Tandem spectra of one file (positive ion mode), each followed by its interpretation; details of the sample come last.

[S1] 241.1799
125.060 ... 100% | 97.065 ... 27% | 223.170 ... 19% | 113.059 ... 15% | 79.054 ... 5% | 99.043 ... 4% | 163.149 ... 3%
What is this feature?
Composition C14H25O3+; not identified further. Elutes at 671 s.
Peak assignments: 79.054 = C6H7+ | 97.065 = C6H9O+ | 113.059 = C6H9O2+ | 125.060 = C7H9O2+ | 223.170 = C14H23O2+ loss of H2O

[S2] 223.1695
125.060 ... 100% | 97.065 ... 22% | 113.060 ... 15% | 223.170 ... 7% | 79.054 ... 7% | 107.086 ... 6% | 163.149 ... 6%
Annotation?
Composition C14H23O2+; not identified further. Possibly an in-source product of S1. Elutes at 672 s.
Peak assignments: 79.054 = C6H7+ | 97.065 = C6H9O+ | 107.086 = C8H11+ | 113.060 = C6H9O2+ | 125.060 = C7H9O2+ loss of C7H14 | 163.149 = C12H19+ loss of C2H4O2 | 223.170 = precursor

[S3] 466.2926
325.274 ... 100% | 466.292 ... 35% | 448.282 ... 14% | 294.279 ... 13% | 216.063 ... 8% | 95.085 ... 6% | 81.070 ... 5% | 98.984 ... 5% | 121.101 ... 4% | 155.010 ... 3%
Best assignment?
Lipid: LPE 17:1 (C22H44NO7P, [M+H]+). Elutes at 687 s.
Peak assignments: 81.070 = C6H9+ | 95.085 = C7H11+ | 98.984 = H4O4P+ | 216.063 = C5H15NO6P+ | 294.279 = C19H36NO+ | 325.274 = C20H37O3+ | 448.282 = C22H43NO6P+ loss of H2O | 466.292 = precursor

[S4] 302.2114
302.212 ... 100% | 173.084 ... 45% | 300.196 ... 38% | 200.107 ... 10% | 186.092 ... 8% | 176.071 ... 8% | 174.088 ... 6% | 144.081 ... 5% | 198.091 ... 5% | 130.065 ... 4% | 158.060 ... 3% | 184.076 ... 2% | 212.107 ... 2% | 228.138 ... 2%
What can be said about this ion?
[M+H]+ of C19H27NO2; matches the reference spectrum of C(CCCCC)CCCc1c(C)c(O)c2ccccc2[n+]1[O-]. No standard was run, so an isomer is possible. Elutes at 689 s.
Peak assignments: 130.065 = C9H8N+ | 144.081 = C10H10N+ | 158.060 = C10H8NO+ | 173.084 = C11H11NO+• | 176.071 = C10H10NO2+ (piece *c1c(C)c(O)c2ccccc2[n+]1[O-]) | 186.092 = C12H12NO+ | 200.107 = C13H14NO+ | 228.138 = C15H18NO+ loss of C4H10O | 302.212 = precursor

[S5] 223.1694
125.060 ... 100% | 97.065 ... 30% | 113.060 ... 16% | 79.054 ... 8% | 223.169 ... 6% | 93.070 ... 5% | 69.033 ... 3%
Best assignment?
Composition C14H23O2+; not identified further. Elutes at 696 s.
Peak assignments: 79.054 = C6H7+ | 93.070 = C7H9+ | 97.065 = C6H9O+ | 113.060 = C6H9O2+ | 125.060 = C7H9O2+ loss of C7H14 | 223.169 = precursor

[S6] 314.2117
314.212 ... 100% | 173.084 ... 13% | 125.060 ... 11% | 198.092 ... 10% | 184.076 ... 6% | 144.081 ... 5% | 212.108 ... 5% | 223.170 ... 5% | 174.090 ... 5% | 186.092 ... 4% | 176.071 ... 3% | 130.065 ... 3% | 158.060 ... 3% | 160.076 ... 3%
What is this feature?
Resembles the [M+H]+ spectrum of a known compound (CCCCCCC=CCc1c(C)c(O)c2ccccc2[n+]1[O-], m/z 300.1958); the precursor differs by +CH2. Formula C20H27NO2, [M+H]+. The scaffold is a hypothesis. Elutes at 700 s.
Peak assignments: 130.065 = C9H8N+ | 144.081 = C10H10N+ | 158.060 = C10H8NO+ | 160.076 = C10H10NO+ | 173.084 = C11H11NO+• | 174.090 = C11H12NO+ | 176.071 = C10H10NO2+ | 184.076 = C12H10NO+ | 186.092 = C12H12NO+ | 198.092 = C13H12NO+ | 212.108 = C14H14NO+ | 314.212 = precursor

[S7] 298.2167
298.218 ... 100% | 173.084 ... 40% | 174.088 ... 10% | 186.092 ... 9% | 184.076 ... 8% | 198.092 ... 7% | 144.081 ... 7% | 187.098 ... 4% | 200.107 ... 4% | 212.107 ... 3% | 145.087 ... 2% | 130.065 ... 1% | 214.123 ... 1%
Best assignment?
C20H28NO+; most likely C20H27NO as [M+H]+. No structure assigned. Likely class: Quinolines and derivatives. Elutes at 707 s.
Structure candidates for C20H27NO [M+H]+, most likely first: 2-dec-2-enyl-3-methyl-1H-quinolin-4-one, CCCCCCCC=CCc1[nH]c2ccccc2c(=O)c1C (in silico), p=8% | 3-ethyl-2-non-2-enyl-1H-quinolin-4-one, CCCCCCC=CCc1[nH]c2ccccc2c(=O)c1CC, p=7% | 1,3-dimethyl-2-[(E)-non-2-enyl]quinolin-4-one, CCCCCCC=CCc1c(C)c(=O)c2ccccc2n1C, p=4% | none of these, p=81%
Peak assignments: 144.081 = C10H10N+ | 173.084 = C11H11NO+• | 184.076 = C12H10NO+ | 186.092 = C12H12NO+ | 198.092 = C13H12NO+ | 200.107 = C13H14NO+ loss of C7H14 | 212.107 = C14H14NO+ loss of C6H14 | 298.218 = precursor

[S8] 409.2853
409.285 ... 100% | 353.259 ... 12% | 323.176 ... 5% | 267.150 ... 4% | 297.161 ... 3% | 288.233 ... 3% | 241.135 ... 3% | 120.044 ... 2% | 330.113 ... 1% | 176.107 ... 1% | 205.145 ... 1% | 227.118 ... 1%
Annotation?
C26H37N2O2+; most likely C26H36N2O2 as [M+H]+. No structure assigned. Elutes at 715 s.
Peak assignments: 120.044 = C7H6NO+ | 176.107 = C11H14NO+ | 227.118 = C14H15N2O+ | 241.135 = C15H17N2O+ | 267.150 = C17H19N2O+ | 288.233 = C19H30NO+ | 297.161 = C18H21N2O2+ | 323.176 = C20H23N2O2+ loss of C6H14 | 353.259 = C23H33N2O+ loss of C3H4O | 409.285 = precursor

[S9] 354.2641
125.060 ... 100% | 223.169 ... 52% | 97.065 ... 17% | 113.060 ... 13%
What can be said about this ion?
Composition C20H36NO4+; not identified further. Elutes at 718 s.
Peak assignments: 97.065 = C6H9O+ | 113.060 = C6H9O2+ | 125.060 = C7H9O2+ | 223.169 = C14H23O2+

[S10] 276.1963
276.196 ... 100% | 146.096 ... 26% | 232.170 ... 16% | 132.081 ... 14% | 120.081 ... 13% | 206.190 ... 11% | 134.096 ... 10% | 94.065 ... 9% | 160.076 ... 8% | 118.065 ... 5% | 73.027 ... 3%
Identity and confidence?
Composition C17H26NO2+; not identified further. Elutes at 721 s.
Peak assignments: 94.065 = C6H8N+ | 118.065 = C8H8N+ | 120.081 = C8H10N+ | 132.081 = C9H10N+ | 134.096 = C9H12N+ | 146.096 = C10H12N+ | 160.076 = C10H10NO+ | 206.190 = C14H24N+ loss of C3H2O2 | 232.170 = C15H22NO+ loss of C2H4O | 276.196 = precursor

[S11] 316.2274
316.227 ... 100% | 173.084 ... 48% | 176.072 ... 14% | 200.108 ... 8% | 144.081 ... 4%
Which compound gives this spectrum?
C20H30NO2+; most likely C20H29NO2 as [M+H]+. No structure assigned. Likely class: Quinolines and derivatives. Elutes at 737 s.
Structure candidates for C20H29NO2 [M+H]+, most likely first: 2-decyl-1-hydroxy-3-methylquinolin-4-one, CCCCCCCCCCc1c(C)c(=O)c2ccccc2n1O, p=15% | 3-decyl-1-hydroxy-2-methylquinolin-4-one, CCCCCCCCCCc1c(C)n(O)c2ccccc2c1=O, p=6% | none of these, p=79%
Peak assignments: 144.081 = C10H10N+ | 173.084 = C11H11NO+• | 176.072 = C10H10NO2+ | 200.108 = C13H14NO+ | 316.227 = precursor

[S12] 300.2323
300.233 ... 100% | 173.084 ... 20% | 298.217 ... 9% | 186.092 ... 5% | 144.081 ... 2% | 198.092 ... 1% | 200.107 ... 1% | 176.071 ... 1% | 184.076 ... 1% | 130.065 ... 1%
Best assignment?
C20H30NO+; most likely C20H29NO as [M+H]+. No structure assigned. Likely class: Quinolines and derivatives. Elutes at 739 s.
Structure candidates for C20H29NO [M+H]+, most likely first: 2-decyl-3-methyl-1H-quinolin-4-one, CCCCCCCCCCc1[nH]c2ccccc2c(=O)c1C (in silico), p=19% | 2-Undecyl-4(1H)-quinolinone, CCCCCCCCCCCc1cc(=O)c2ccccc2[nH]1, p=4% | CCCCCCCCCCc1cc(OC)c2ccccc2n1, p=4% | 2-(6,7-dimethyloctyl)-3-methyl-1H-quinolin-4-one, Cc1c(CCCCCC(C)C(C)C)[nH]c2ccccc2c1=O, p=4% | 1-methyl-2-n-decylquinolin-4(1h)-one, CCCCCCCCCCc1cc(=O)c2ccccc2n1C, p=3% | none of these, p=66%
Peak assignments: 144.081 = C10H10N+ | 173.084 = C11H11NO+• | 186.092 = C12H12NO+ | 200.107 = C13H14NO+ | 300.233 = precursor

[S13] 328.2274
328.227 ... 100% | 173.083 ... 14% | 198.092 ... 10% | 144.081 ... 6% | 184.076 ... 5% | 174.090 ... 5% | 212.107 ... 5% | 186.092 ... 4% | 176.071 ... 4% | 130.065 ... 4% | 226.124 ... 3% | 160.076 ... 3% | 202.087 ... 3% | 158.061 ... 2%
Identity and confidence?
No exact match. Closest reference: a known compound, CCCCCCC=CCc1c(C)c(O)c2ccccc2[n+]1[O-] ([M+H]+ 300.1958), shifted by +28.0313 (+C2H4). That gives C21H29NO2 ([M+H]+). The scaffold is a hypothesis. Elutes at 746 s.
Peak assignments: 130.065 = C9H8N+ | 144.081 = C10H10N+ | 158.061 = C10H8NO+ | 160.076 = C10H10NO+ | 173.083 = C11H11NO+• | 174.090 = C11H12NO+ | 176.071 = C10H10NO2+ | 184.076 = C12H10NO+ | 186.092 = C12H12NO+ | 198.092 = C13H12NO+ | 202.087 = C12H12NO2+ | 212.107 = C14H14NO+ | 328.227 = precursor

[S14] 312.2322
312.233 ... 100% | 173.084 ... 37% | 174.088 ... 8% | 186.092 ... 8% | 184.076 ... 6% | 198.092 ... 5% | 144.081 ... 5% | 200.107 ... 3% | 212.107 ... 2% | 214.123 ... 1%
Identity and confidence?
[M+H]+ of C21H29NO; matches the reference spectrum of CCCCCCCCC=CCc1[nH]c2ccccc2c(=O)c1C. Chain, branch and double-bond positions are not determined. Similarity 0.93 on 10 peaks. Elutes at 754 s.
Peak assignments: 144.081 = C10H10N+ | 173.084 = C11H11NO+• | 184.076 = C12H10NO+ | 186.092 = C12H12NO+ | 198.092 = C13H12NO+ | 200.107 = C13H14NO+ | 212.107 = C14H14NO+ | 214.123 = C14H16NO+ loss of C7H14 | 312.233 = precursor

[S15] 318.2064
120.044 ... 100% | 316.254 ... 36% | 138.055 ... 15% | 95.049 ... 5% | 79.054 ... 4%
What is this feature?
Composition C19H28NO3+; not identified further. Likely class: Benzene and substituted derivatives. Elutes at 786 s.
Peak assignments: 79.054 = C6H7+ | 95.049 = C6H7O+ | 120.044 = C7H6NO+ | 138.055 = C7H8NO2+

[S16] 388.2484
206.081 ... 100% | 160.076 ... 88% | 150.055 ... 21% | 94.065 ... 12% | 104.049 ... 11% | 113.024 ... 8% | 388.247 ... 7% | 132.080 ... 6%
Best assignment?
C23H34NO4+ fits the precursor and fragments; [M+H]+ of C23H33NO4. Structure not assigned. Elutes at 833 s.
Peak assignments: 94.065 = C6H8N+ | 104.049 = C7H6N+ | 113.024 = C5H5O3+ | 132.080 = C9H10N+ | 150.055 = C8H8NO2+ | 160.076 = C10H10NO+ | 206.081 = C11H12NO3+ | 388.247 = precursor

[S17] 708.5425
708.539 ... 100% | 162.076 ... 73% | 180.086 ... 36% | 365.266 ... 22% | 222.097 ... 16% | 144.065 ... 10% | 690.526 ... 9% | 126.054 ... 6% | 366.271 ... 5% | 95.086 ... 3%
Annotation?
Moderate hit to Bacteriohopanetetrol carbapseudopentose ether, CC(CCC(O)C(O)C(O)COC1C(N)C(O)C(O)C1(O)CO)C1CCC2(C)C1CCC1(C)C2CCC2C3(C)CCCC(C)(C)C3CCC21C; C41H73NO8 as [M+H]+. The formula is firmer than the structure. Compound class: Lipids and lipid-like molecules / Prenol lipids. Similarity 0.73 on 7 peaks. Elutes at 862 s.
Peak assignments: 95.086 = C7H11+ | 126.054 = C6H8NO2+ | 144.065 = C6H10NO3+ | 162.076 = C6H12NO4+ | 180.086 = C6H14NO5+ | 222.097 = C8H16NO6+ | 708.539 = precursor

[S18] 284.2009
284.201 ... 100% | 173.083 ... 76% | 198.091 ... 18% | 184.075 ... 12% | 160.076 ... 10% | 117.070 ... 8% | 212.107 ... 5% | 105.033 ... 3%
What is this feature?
C19H26NO+; most likely C19H25NO as [M+H]+. No structure assigned. Likely class: Quinolines and derivatives. Elutes at 869 s.
Structure candidates for C19H25NO [M+H]+, most likely first: 3-methyl-2-[(E)-non-2-enyl]-1H-quinolin-4-one, CCCCCCC=CCc1[nH]c2ccccc2c(=O)c1C, p=28% | none of these, p=72%
Peak assignments: 117.070 = C9H9+ | 160.076 = C10H10NO+ | 173.083 = C11H11NO+• | 184.075 = C12H10NO+ | 198.091 = C13H12NO+ loss of C6H14 | 212.107 = C14H14NO+ loss of C5H12 | 284.201 = precursor

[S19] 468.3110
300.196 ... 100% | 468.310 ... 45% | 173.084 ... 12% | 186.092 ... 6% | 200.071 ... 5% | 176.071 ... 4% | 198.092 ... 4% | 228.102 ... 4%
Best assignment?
Ion C29H42NO4+; neutral C29H41NO4, RDBE 10; structure open. Elutes at 906 s.
Peak assignments: 173.084 = C11H11NO+• | 176.071 = C10H10NO2+ | 186.092 = C12H12NO+ | 200.071 = C12H10NO2+ | 300.196 = C19H26NO2+ | 468.310 = precursor

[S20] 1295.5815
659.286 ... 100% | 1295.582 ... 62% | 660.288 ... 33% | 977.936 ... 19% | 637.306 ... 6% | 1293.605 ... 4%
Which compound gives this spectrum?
Unassigned. Elutes at 946 s.

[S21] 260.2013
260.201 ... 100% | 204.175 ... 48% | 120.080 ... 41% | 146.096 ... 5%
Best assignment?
Composition C17H26NO+; not identified further. Elutes at 1057 s.
Peak assignments: 120.080 = C8H10N+ | 146.096 = C10H12N+ | 204.175 = C14H22N+ loss of C3H4O | 260.201 = precursor

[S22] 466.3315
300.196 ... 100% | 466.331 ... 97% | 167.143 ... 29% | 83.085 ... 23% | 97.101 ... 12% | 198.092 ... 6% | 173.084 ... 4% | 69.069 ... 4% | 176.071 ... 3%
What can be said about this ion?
Tentative composition C30H44NO3+. Elutes at 1097 s.
Peak assignments: 69.069 = C5H9+ | 83.085 = C6H11+ | 97.101 = C7H13+ | 167.143 = C11H19O+ | 198.092 = C13H12NO+ | 300.196 = C19H26NO2+ | 466.331 = precursor

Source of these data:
Source: Burkholderia thailandensis
Mass spectrometer: impact II
Preparation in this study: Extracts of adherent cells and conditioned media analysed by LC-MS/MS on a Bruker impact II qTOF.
Sample metadata: strain: E264; material: bacterial culture extract
Title: Burkholderia thailandensis-exposed Murine Airway Epithelial and Murine Macrophage Cells and Monocultures
Repository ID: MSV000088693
